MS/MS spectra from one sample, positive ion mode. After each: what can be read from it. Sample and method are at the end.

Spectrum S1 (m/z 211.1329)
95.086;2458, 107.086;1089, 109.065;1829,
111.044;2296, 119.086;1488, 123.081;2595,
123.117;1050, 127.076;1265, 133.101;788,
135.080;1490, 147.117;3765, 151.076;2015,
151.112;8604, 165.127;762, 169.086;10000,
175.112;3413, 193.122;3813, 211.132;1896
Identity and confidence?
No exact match. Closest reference: Methyl jasmonate, CCC=CCC1C(=O)CCC1CC(=O)OC ([M+H]+ 225.1485), shifted by -14.0157 (-CH2). Ion C12H19O3+, neutral C12H18O3. The link is tentative. tR 4.6 min.
Peak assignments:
  211.132 C12H19O3+ precursor
  193.122 C12H17O2+
  175.112 C12H15O+
  169.086 C9H13O3+
  165.127 C11H17O+
  151.112 C10H15O+
  151.076 C9H11O2+
  147.117 C11H15+
  135.080 C9H11O+
  133.101 C10H13+
  123.117 C9H15+
  123.081 C8H11O+
  119.086 C9H11+
  109.065 C7H9O+
  107.086 C8H11+
  95.086 C7H11+

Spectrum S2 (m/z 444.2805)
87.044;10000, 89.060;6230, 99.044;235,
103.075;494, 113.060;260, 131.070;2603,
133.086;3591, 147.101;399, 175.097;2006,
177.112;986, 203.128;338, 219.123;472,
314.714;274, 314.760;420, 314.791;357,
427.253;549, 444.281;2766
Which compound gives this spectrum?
Likely formula C19H38O10 ([M+NH4]+, ion C19H42NO10+). Confidence 0.91. tR 4.6 min.
Chance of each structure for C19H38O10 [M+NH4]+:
  COCCOCCOCCOCCOCCOCCOCCOCCC(=O)OC (0.14)
  OCCOCCOCCOCCOCCOCCOCCOCCOCC1CO1 (0.05)
  none of these (0.81)
Peak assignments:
  444.281 C19H42NO10+ precursor
  219.123 C10H19O5+
  177.112 C8H17O4+
  175.097 C8H15O4+
  133.086 C6H13O3+
  131.070 C6H11O3+
  103.075 C5H11O2+
  89.060 C4H9O2+
  87.044 C4H7O2+

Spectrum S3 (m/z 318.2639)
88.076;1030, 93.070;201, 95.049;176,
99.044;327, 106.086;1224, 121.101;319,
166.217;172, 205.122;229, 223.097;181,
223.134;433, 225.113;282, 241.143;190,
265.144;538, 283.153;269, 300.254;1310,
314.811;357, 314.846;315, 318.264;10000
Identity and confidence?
The ion is C17H36NO4+. Confidence 0.96. tR 4.7 min.
Peak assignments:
  318.264 C17H36NO4+ precursor
  300.254 C17H34NO3+
  121.101 C9H13+
  106.086 C4H12NO2+
  99.044 C5H7O2+
  95.049 C6H7O+
  93.070 C7H9+
  88.076 C4H10NO+

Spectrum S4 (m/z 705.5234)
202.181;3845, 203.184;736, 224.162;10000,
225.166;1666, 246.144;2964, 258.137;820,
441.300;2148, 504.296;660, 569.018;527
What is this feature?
Unknown. tR 4.7 min.

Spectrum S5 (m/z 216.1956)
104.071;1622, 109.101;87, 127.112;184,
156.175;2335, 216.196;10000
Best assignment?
Likely formula C12H25NO2 ([M+H]+, ion C12H26NO2+). Likely class: Carboxylic acids and derivatives. Confidence 0.92. tR 4.7 min.
Peak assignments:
  216.196 C12H26NO2+ precursor
  156.175 C10H22N+
  127.112 C8H15O+
  104.071 C4H10NO2+

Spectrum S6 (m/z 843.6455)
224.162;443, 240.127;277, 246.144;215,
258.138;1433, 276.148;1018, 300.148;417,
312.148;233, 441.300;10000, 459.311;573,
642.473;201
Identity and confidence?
No confident match or formula. tR 4.7 min.

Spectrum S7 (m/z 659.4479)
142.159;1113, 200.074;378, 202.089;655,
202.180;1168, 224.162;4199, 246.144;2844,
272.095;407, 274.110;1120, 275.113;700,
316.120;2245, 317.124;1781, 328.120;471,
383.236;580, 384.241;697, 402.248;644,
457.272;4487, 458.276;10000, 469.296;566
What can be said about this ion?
Unassigned. tR 4.8 min.

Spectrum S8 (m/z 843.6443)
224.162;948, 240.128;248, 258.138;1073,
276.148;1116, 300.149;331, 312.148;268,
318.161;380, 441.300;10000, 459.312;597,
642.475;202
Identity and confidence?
Not annotated. tR 4.8 min.

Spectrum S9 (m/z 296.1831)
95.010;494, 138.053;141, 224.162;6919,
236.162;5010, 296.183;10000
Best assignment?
Likely formula C14H27NO4 ([M+Na]+, ion C14H27NNaO4+). Likely class: Carboxylic acids and derivatives. Another ion of the same compound would help confirm this. Confidence 0.92. tR 4.8 min.
Peak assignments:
  296.183 C14H27NNaO4+ precursor
  236.162 C12H23NNaO2+
  224.162 C11H23NNaO2+
  95.010 C3H4NaO2+

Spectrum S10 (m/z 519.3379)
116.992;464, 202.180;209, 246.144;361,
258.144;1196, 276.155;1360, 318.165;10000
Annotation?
Unassigned. tR 4.8 min.

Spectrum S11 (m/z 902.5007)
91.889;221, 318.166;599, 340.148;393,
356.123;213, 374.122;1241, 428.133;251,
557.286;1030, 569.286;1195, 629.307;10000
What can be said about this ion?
No confident match or formula. tR 4.9 min.

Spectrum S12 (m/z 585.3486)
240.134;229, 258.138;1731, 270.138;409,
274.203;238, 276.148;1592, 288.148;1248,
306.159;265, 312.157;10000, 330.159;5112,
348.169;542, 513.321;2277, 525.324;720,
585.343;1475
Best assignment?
Not annotated. tR 4.9 min.

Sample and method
Source given for the study: Ocean Environmental Samples
MS platform: Q Exactive
Study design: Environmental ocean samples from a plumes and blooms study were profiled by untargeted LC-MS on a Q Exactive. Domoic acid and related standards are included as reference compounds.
Method: Q Exactive LC-MS
Dataset: 220420 PlumesBlooms EnvMetabOrbi
